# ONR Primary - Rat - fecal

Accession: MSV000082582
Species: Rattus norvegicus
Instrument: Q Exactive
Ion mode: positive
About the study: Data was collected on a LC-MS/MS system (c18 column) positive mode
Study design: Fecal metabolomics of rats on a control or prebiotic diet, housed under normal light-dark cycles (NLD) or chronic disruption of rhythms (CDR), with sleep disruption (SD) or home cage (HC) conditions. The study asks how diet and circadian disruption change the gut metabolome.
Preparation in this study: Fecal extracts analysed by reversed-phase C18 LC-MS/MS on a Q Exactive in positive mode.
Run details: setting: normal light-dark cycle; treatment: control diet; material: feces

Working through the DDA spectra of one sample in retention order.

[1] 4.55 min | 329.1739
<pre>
81.070   31.0 <C6H9+>
95.085   23.8 <C7H11+>
107.086   13.8 <C8H11+>
109.101   28.3 <C8H13+>
119.086   14.3 <C9H11+>
121.101   34.2 <C9H13+>
133.101   31.1 <C10H13+>
145.102   33.3 <C11H13+>
147.117   42.7 <C11H15+>
149.133   13.0 <C11H17+>
159.117   13.6 <C12H15+>
161.060   74.8 <C10H9O2+>
161.133   43.3 <C12H17+>
173.133   31.4 <C13H17+>
175.076   12.2 <C11H11O2+>
175.148   14.0 <C13H19+>
193.122   12.4 <C12H17O2+>
237.164   47.1 <C18H21+ (loss of C2H4O4)>
255.211   69.6
283.170   100.0 <C19H23O2+ (loss of CH2O2)>
311.164   14.9 <C20H23O3+ (loss of H2O)>
329.173   74.3 <precursor>
</pre>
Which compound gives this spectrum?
Ion formula C20H25O4+; adduct and structure open.

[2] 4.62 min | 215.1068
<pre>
91.054   4.2 <C7H7+>
105.070   100.0 <C8H9+>
106.073   4.0
109.065   3.2
123.044   4.3 <C7H7O2+ (loss of C7H8)>
137.060   64.5 <C8H9O2+ (loss of C6H6)>
138.063   2.0
172.083   2.3
181.087   3.6
215.107   18.1 <precursor>
</pre>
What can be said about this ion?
Ion formula C14H15O2+; adduct and structure open. Likely class: Stilbenes.

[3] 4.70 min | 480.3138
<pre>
75.027   99.3 <C3H7S+>
81.070   20.5 <C6H9+>
95.086   49.5 <C7H11+>
107.086   24.8 <C8H11+>
109.101   28.6 <C8H13+>
119.086   21.0 <C9H11+>
121.101   18.6 <C9H13+>
145.101   27.3 <C11H13+>
147.117   27.6 <C11H15+>
157.101   35.7 <C12H13+>
159.117   29.3 <C12H15+>
209.133   19.3 <C16H17+>
211.148   22.0 <C16H19+>
213.163   18.9 <C16H21+>
251.181   19.9
269.190   22.7 <C19H25O+>
307.242   82.8
317.227   23.0 <C24H29+>
325.253   58.7 <C23H33O+>
335.237   82.0 <C24H31O+>
353.248   51.7 <C24H33O2+>
480.315   100.0 <precursor>
</pre>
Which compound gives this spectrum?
C27H46NO4S+; most likely C27H45NO4S as [M+H]+. No structure assigned. Likely class: Steroids and steroid derivatives.
Ranked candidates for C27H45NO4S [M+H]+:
CSCCNC(=O)C=CC(C)C1CCC2C3C(O)C(O)C4CC(O)CCC4(C)C3CCC12C (in silico): 11%
CSCCNC(=O)CC=C(C)C1CCC2C3C(O)CC4CC(O)CCC4(C)C3CC(O)C12C (in silico): 4%
not listed: 85%

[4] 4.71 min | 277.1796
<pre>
69.070   18.4 <C5H9+>
79.054   23.5 <C6H7+>
81.070   31.7 <C6H9+>
83.086   10.5 <C6H11+>
93.070   47.1 <C7H9+>
95.086   30.2 <C7H11+>
97.065   11.5 <C6H9O+>
107.086   33.3 <C8H11+>
109.065   19.8 <C7H9O+>
119.086   9.1 <C9H11+>
121.101   67.0 <C9H13+>
123.081   41.5 <C8H11O+>
131.085   8.7 <C10H11+>
133.101   17.6 <C10H13+>
135.117   36.1 <C10H15+>
147.117   10.2 <C11H15+>
149.097   9.8 <C10H13O+>
149.133   11.6 <C11H17+>
213.165   28.7 <C16H21+ (loss of CH2O2 + H2O)>
231.175   50.1 <C16H23O+ (loss of CH2O2)>
259.172   29.3
277.180   100.0 <precursor>
</pre>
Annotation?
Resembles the [M+H-2H2O]+ spectrum of FA 18:2;O3 (m/z 293.2111); the precursor differs by -CH4. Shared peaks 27, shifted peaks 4. That gives C17H25O3+. Treat the relationship as a lead only.

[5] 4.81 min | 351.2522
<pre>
81.070   9.3 <C6H9+>
95.086   19.3 <C7H11+>
105.070   8.9 <C8H9+>
107.086   17.9 <C8H11+>
119.086   11.5 <C9H11+>
121.101   8.5 <C9H13+>
131.086   11.2 <C10H11+>
133.102   8.3 <C10H13+>
145.101   8.2 <C11H13+>
147.117   23.9 <C11H15+>
149.096   21.3 <C10H13O+>
157.101   21.2 <C12H13+>
159.117   12.4 <C12H15+>
173.133   10.4 <C13H17+>
175.112   9.2 <C12H15O+>
197.133   11.7
217.123   9.8
271.204   9.1
287.200   8.4 <C19H27O2+ (loss of C2H8O2)>
297.221   30.5 <C21H29O+ (loss of 3 H2O)>
315.232   100.0 <C21H31O2+ (loss of 2 H2O)>
333.208   27.1
</pre>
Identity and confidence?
C21H35O4+; most likely C21H34O4 as [M+H]+. No structure assigned. Likely class: Steroids and steroid derivatives.
Ranked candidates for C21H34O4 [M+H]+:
Pregnanetriolone, CC(O)C1(O)CCC2C3CCC4CC(O)CCC4(C)C3C(=O)CC21C: 24%
Tetrahydrocorticosterone, CC12CC(O)C3C(CCC4CC(O)CCC43C)C1CCC2C(=O)CO: 22%
CC(O)C1C(O)CC2C3CCC4CC(O)CCC4(C)C3C(=O)CC21C: 5%
CC(=O)C1CCC2C3CCC4CC(O)CCC4(C)C3C(O)C(O)C12C: 4%
not listed: 45%

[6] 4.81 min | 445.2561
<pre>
50.900   2.3
55.016   2.1
69.070   4.2 <C5H9+>
75.027   15.8
81.070   3.8
85.033   2.4
92.053   2.7
93.070   3.7
95.086   4.3 <C7H11+>
107.085   4.3 <C8H11+>
107.971   2.4
109.101   4.3 <C8H13+>
121.101   3.8
133.101   2.9
135.117   4.1 <C10H15+>
147.117   3.6
157.991   2.2
159.117   3.5
161.133   4.5 <C12H17+>
353.246   3.1
427.245   100.0 <C24H36NaO5+ (loss of H2O)>
428.249   13.2
</pre>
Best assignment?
C24H38NaO6+; most likely C24H38O6 as [M+Na]+. No structure assigned.

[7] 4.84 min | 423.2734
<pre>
81.070   21.9 <C6H9+>
93.070   37.3 <C7H9+>
95.086   39.8 <C7H11+>
105.070   17.5 <C8H9+>
107.085   25.4 <C8H11+>
109.101   14.6 <C8H13+>
119.086   14.8 <C9H11+>
121.101   20.1 <C9H13+>
131.086   14.7 <C10H11+>
133.102   17.6 <C10H13+>
135.117   14.2 <C10H15+>
145.101   25.2 <C11H13+>
147.117   17.4 <C11H15+>
159.117   19.4 <C12H15+>
173.133   14.4 <C13H17+>
185.133   16.4 <C14H17+>
199.148   18.1 <C15H19+>
323.238   15.1 <C23H31O+>
341.248   40.0 <C23H33O2+ (loss of CH6O4)>
351.233   25.2 <C24H31O2+ (loss of H8O4)>
405.265   100.0 <C24H37O5+ (loss of H2O)>
406.268   14.0
</pre>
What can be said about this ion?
C24H39O6+; most likely C24H38O6 as [M+H]+. No structure assigned.

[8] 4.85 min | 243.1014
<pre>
61.908   3.5
72.937   3.8
91.049   4.1
91.054   5.5 <C7H7+>
107.086   4.3 <C8H11+>
122.983   4.1
129.055   3.5 <C6H9O3+>
145.102   5.2 <C11H13+ (loss of C4H2O3)>
215.107   9.2 <C14H15O2+ (loss of CO)>
215.143   4.8
225.094   5.0
243.102   100.0 <precursor>
</pre>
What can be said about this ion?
Ion formula C15H15O3+; adduct and structure open.
Ranked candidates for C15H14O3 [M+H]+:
CC1=C2OCC(C)c3ccc(C)c(c32)C(=O)C1=O: 14%
3,6-dimethyl-2-propanoylnaphthalene-1,4-dione, CCC(=O)C1=C(C)C(=O)c2cc(C)ccc2C1=O: 6%
CC=Cc1ccc2c(=O)c(C)c(C)oc2c1C=O: 5%
not listed: 75%

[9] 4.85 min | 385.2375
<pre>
95.086   4.3 <C7H11+>
97.065   4.5 <C6H9O+>
121.101   3.1 <C9H13+>
147.117   3.2 <C11H15+>
155.086   4.0 <C12H11+>
157.101   3.0 <C12H13+>
173.096   8.4 <C12H13O+>
181.101   3.8 <C14H13+>
183.117   4.1 <C14H15+>
187.112   2.8 <C13H15O+>
193.101   4.3 <C15H13+>
195.117   3.4 <C15H15+>
201.128   6.4 <C14H17O+>
207.117   4.6 <C16H15+>
209.133   3.1 <C16H17+>
216.115   6.5 <C14H16O2+•>
266.166   5.2 <C19H22O+•>
309.185   4.4 <C21H25O2+ (loss of C3H8O2)>
323.200   3.5 <C22H27O2+ (loss of C2H6O2)>
341.212   4.2 <C22H29O3+ (loss of C2H4O)>
367.227   21.7 <C24H31O3+ (loss of H2O)>
385.238   100.0 <precursor>
</pre>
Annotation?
Ion formula C24H33O4+; adduct and structure open. Likely class: Steroids and steroid derivatives.

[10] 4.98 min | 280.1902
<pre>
67.055   51.1 <C5H7+>
69.070   6.5 <C5H9+>
81.070   53.9 <C6H9+>
82.074   5.5
93.070   7.4 <C7H9+>
95.086   56.4 <C7H11+>
96.089   4.5
105.070   4.7 <C8H9+>
107.085   6.6 <C8H11+>
109.101   20.4 <C8H13+>
110.105   5.5
121.102   6.6 <C9H13+>
123.117   7.1 <C9H15+>
127.076   8.1 <C7H11O2+>
135.117   5.0 <C10H15+>
137.132   6.1 <C10H17+>
145.102   4.5
149.096   100.0 <C10H13O+>
173.130   4.6
209.153   4.7 <C13H21O2+ (loss of C3H5NO)>
245.154   32.4 <C16H21O2+ (loss of H2O + NH3)>
263.164   6.1 <C16H23O3+ (loss of NH3)>
</pre>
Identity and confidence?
Best ion formula, uncertain: C16H26NO3+.

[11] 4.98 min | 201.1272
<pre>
95.085   3.2 <C7H11+>
119.085   5.2 <C9H11+ (loss of C5H6O)>
145.101   13.8 <C11H13+ (loss of C3H4O)>
148.160   3.0
159.117   16.4 <C12H15+ (loss of C2H2O)>
173.096   16.4 <C12H13O+ (loss of C2H4)>
173.132   5.2 <C13H17+ (loss of CO)>
186.104   16.6 <C13H14O+•>
201.128   100.0 <precursor>
</pre>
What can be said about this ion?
Ion formula C14H17O+; adduct and structure open.

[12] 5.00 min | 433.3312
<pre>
67.055   6.5 <C5H7+>
69.070   7.7 <C5H9+>
81.070   20.4 <C6H9+>
95.086   21.0 <C7H11+>
107.085   5.9 <C8H11+>
109.101   10.1 <C8H13+>
121.101   10.7 <C9H13+>
133.102   6.5 <C10H13+>
135.081   5.5 <C9H11O+>
145.101   6.4 <C11H13+>
159.117   8.1 <C12H15+>
175.113   7.9 <C12H15O+>
180.224   5.2
187.150   5.4
201.129   6.8
231.842   5.8
274.099   7.0
278.105   6.4
303.231   7.1 <C20H31O2+>
415.322   100.0 <C27H43O3+ (loss of H2O)>
416.324   10.0
433.330   19.4 <precursor>
</pre>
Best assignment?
Ion formula C27H45O4+; adduct and structure open. Likely class: Steroids and steroid derivatives.

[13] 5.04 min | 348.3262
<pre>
58.066   14.6 <C3H8N+>
91.054   47.0 <C7H7+>
92.058   1.0
119.086   1.5
220.234   1.0
256.264   25.0 <C16H34NO+ (loss of C7H8)>
257.267   1.1
285.185   1.1
331.186   1.6
348.326   100.0 <precursor>
</pre>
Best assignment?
Ion formula C23H42NO+; adduct and structure open. Likely class: Benzene and substituted derivatives.

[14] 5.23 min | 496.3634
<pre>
52.003   3.5
53.995   3.6
67.009   4.2
81.070   7.0 <C6H9+>
93.070   4.4 <C7H9+>
121.101   7.2 <C9H13+>
133.101   4.5 <C10H13+>
147.116   5.7 <C11H15+>
159.116   17.7 <C12H15+>
171.138   33.9 <C10H19O2+>
173.133   7.1 <C13H17+>
183.063   5.4
199.148   5.5 <C15H19+>
215.181   4.9
407.295   11.0 <C28H39O2+ (loss of H11NO4)>
425.306   100.0 <C28H41O3+ (loss of H9NO3)>
426.307   11.0
443.316   27.7 <C28H43O4+ (loss of 2 H2O + NH3)>
469.223   7.3
</pre>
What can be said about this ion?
C28H50NO6+; most likely C28H46O6 as [M+NH4]+. No structure assigned. Likely class: Steroids and steroid derivatives.
Ranked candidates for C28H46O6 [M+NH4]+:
CC(CC=CC(CO)CC(=O)O)C1CCC2C3C(O)CC4CC(O)CCC4(C)C3CC(O)C12C: 17%
not listed: 83%

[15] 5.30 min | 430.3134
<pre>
75.027   100.0 <C3H7S+>
81.070   15.2 <C6H9+>
92.053   30.6 <C3H10NS+>
95.086   10.4 <C7H11+>
107.086   8.8 <C8H11+>
109.101   7.3 <C8H13+>
119.085   7.1 <C9H11+>
121.101   7.8 <C9H13+>
135.117   6.7 <C10H15+>
147.117   10.1 <C11H15+>
149.133   6.1 <C11H17+>
159.117   7.4 <C12H15+>
161.133   8.8 <C12H17+>
173.133   6.0 <C13H17+>
174.095   6.6 <C8H16NOS+>
175.149   8.8 <C13H19+>
189.164   3.7
201.164   10.5 <C15H21+>
215.180   8.1 <C16H23+>
321.258   9.2 <C24H33+>
339.269   9.5 <C24H35O+ (loss of C3H9NS)>
430.313   31.4 <precursor>
</pre>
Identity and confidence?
Best ion formula, uncertain: C27H44NOS+.

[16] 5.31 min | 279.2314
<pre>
67.055   64.8 <C5H7+>
69.070   22.2 <C5H9+>
80.948   12.9
81.070   86.1 <C6H9+>
93.070   25.8 <C7H9+>
95.086   100.0 <C7H11+>
97.065   5.8 <C6H9O+>
105.070   7.1 <C8H9+>
107.086   19.2 <C8H11+>
109.101   34.0 <C8H13+>
119.086   8.3 <C9H11+>
121.101   27.0 <C9H13+>
123.117   29.9 <C9H15+>
133.101   5.8 <C10H13+>
135.117   14.9 <C10H15+>
137.133   15.0 <C10H17+>
149.132   6.3 <C11H17+>
159.117   6.5
161.133   6.9 <C12H17+>
206.114   7.7
261.221   25.0 <C18H29O+ (loss of H2O)>
279.235   51.9 <precursor>
</pre>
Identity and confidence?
Lipid FA 18:3 (C18H30O2, [M+H]+), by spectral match. Compound class: fatty acid.

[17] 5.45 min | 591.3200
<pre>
61.889   4.5
94.078   6.2
134.096   28.5 <C9H12N+>
165.018   10.7 <C8H5O4+>
180.102   100.0 <C10H14NO2+>
183.028   12.9 <C8H7O5+>
243.149   9.7 <C15H19N2O+>
257.165   99.8 <C16H21N2O+>
299.091   14.9 <C17H15O5+>
347.160   14.8 <C18H23N2O5+>
</pre>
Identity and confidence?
C33H43N4O6+; most likely C33H42N4O6 as [M+H]+. No structure assigned. Likely class: Tetrapyrroles and derivatives.

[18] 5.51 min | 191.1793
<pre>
55.055   4.6 <C4H7+>
57.070   2.9
69.070   11.6 <C5H9+>
81.070   2.4
83.086   11.2 <C6H11+>
91.055   2.8
93.070   12.1 <C7H9+ (loss of C7H14)>
95.086   4.0 <C7H11+ (loss of C7H12)>
97.102   2.4
105.070   3.3
107.085   23.7 <C8H11+ (loss of C6H12)>
109.101   9.4 <C8H13+ (loss of C6H10)>
119.086   9.5 <C9H11+ (loss of C5H12)>
121.101   26.6 <C9H13+ (loss of C5H10)>
128.019   3.2
133.065   2.7
135.117   100.0 <C10H15+ (loss of C4H8)>
136.120   4.3
149.133   12.9 <C11H17+ (loss of C3H6)>
191.179   29.2 <precursor>
</pre>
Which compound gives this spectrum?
Ion formula C14H23+; adduct and structure open.

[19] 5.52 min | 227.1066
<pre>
90.977   17.2
91.054   23.7 <C7H7+>
97.029   3.7 <C5H5O2+>
103.054   5.9 <C8H7+>
105.070   4.2 <C8H9+>
107.049   3.4 <C7H7O+>
115.054   2.9 <C9H7+>
117.070   40.6 <C9H9+>
121.065   18.7 <C8H9O+>
123.044   6.2 <C7H7O2+>
129.070   7.4 <C10H9+ (loss of C5H6O2)>
131.086   7.1 <C10H11+ (loss of C5H4O2)>
135.044   7.7 <C8H7O2+ (loss of C7H8)>
141.070   2.7 <C11H9+ (loss of C4H6O2)>
143.086   9.6 <C11H11+ (loss of C4H4O2)>
149.060   27.9 <C9H9O2+ (loss of C6H6)>
167.086   10.6 <C13H11+ (loss of C2H4O2)>
177.070   3.1 <C14H9+ (loss of CH6O2)>
194.073   4.7 <C14H10O+•>
195.080   5.5 <C14H11O+ (loss of CH4O)>
212.083   6.7 <C14H12O2+•>
227.107   100.0 <precursor>
</pre>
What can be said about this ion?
Ion formula C15H15O2+; adduct and structure open.

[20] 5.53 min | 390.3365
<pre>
58.066   20.7 <C3H8N+>
91.054   53.4 <C7H7+>
92.058   1.6
147.117   1.5
148.120   1.3
298.274   25.3 <C18H36NO2+ (loss of C7H8)>
299.277   1.7
326.257   1.6
354.250   1.3
355.262   1.2
372.262   1.8
390.337   100.0 <precursor>
</pre>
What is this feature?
C25H44NO2+; most likely C25H44NO2 as [M]+. No structure assigned. Likely class: Benzene and substituted derivatives.
Ranked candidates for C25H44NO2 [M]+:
C[N+](C)(CCCCCCCCCCCCCCCC(=O)O)Cc1ccccc1 (in silico): 20%
COC(=O)CCCCCCCCCCCCCC[N+](C)(C)Cc1ccccc1 (in silico): 3%
not listed: 77%

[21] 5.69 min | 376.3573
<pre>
58.066   18.9 <C3H8N+>
91.054   54.8 <C7H7+>
126.142   2.5
284.294   27.6 <C18H38NO+ (loss of C7H8)>
304.884   2.7
376.359   100.0 <precursor>
</pre>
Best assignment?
C25H46NO+; most likely C25H46NO as [M]+. No structure assigned. Likely class: Benzene and substituted derivatives.
Ranked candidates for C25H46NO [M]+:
C[N+](C)(CCCCCCCCCCCCCCCCO)Cc1ccccc1 (in silico): 18%
not listed: 82%

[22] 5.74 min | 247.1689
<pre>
55.055   9.8 <C4H7+>
81.070   14.2 <C6H9+>
93.070   12.0 <C7H9+>
95.086   14.0 <C7H11+>
101.060   11.5 <C5H9O2+>
105.070   22.0 <C8H9+>
107.086   10.6 <C8H11+>
119.086   33.9 <C9H11+>
124.087   9.5
131.086   11.3 <C10H11+>
133.101   30.4 <C10H13+>
145.101   15.8 <C11H13+>
147.117   14.4 <C11H15+>
159.117   11.1 <C12H15+ (loss of C4H8O2)>
169.101   11.0 <C13H13+ (loss of C3H10O2)>
185.133   12.7 <C14H17+ (loss of C2H6O2)>
187.112   9.7 <C13H15O+ (loss of C3H8O)>
187.148   56.2 <C14H19+ (loss of C2H4O2)>
201.163   8.0
211.148   28.3 <C16H19+ (loss of 2 H2O)>
229.159   25.6 <C16H21O+ (loss of H2O)>
247.169   100.0 <precursor>
</pre>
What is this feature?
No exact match. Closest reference: 7-methylidene-10-oxo-4-propan-2-ylundec-5-enoic acid, C=C(C=CC(CCC(=O)O)C(C)C)CCC(C)=O ([M+H-H2O]+ 235.1693), shifted by +12.0000 (+C). 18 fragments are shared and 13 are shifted. Ion formula C16H23O2+. The formula is firmer than the structure.

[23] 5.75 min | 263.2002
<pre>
69.070   9.2 <C5H9+>
81.070   18.3 <C6H9+>
83.086   19.0 <C6H11+>
93.070   16.5 <C7H9+>
95.086   31.2 <C7H11+>
107.086   32.4 <C8H11+>
109.101   34.2 <C8H13+>
119.086   15.6 <C9H11+>
121.101   71.2 <C9H13+>
123.117   14.4 <C9H15+>
133.101   20.4 <C10H13+>
135.117   38.8 <C10H15+>
147.117   10.8 <C11H15+>
149.133   39.7 <C11H17+>
153.091   12.0 <C9H13O2+>
189.128   10.1 <C13H17O+ (loss of C4H10O)>
193.122   9.3 <C12H17O2+ (loss of C5H10)>
203.179   11.8 <C15H23+ (loss of C2H4O2)>
207.138   9.0 <C13H19O2+ (loss of C4H8)>
227.180   10.4 <C17H23+ (loss of 2 H2O)>
245.190   12.7 <C17H25O+ (loss of H2O)>
263.201   100.0 <precursor>
</pre>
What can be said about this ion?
Ion formula C17H27O2+; adduct and structure open.

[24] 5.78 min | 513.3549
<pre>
84.003   1.4
191.105   3.3 <C10H16NaO2+>
207.100   2.7 <C10H16NaO3+>
235.123   1.6
345.240   6.2 <C20H34NaO3+>
357.010   1.5
361.235   10.3 <C20H34NaO4+>
449.259   2.1
495.345   6.4 <C30H48NaO4+ (loss of H2O)>
513.356   100.0 <precursor>
</pre>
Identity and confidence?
C30H50NaO5+; most likely C30H50O5 as [M+Na]+. No structure assigned. Likely class: Prenol lipids.

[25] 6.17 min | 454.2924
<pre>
57.070   14.5 <C4H9+>
62.060   26.5 <C2H8NO+>
69.070   2.4
71.086   9.2 <C5H11+>
81.070   3.5
83.086   2.3
85.102   4.2 <C6H13+>
95.086   8.8 <C7H11+>
109.101   3.4
149.094   2.2
155.011   7.6 <C3H8O5P+>
282.278   12.1 <C18H36NO+>
313.273   100.0 <C19H37O3+>
314.276   9.6
381.881   2.1
393.245   2.8
</pre>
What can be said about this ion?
lysophosphatidylethanolamine; LPE 16:0; C21H44NO7P; [M+H]+.
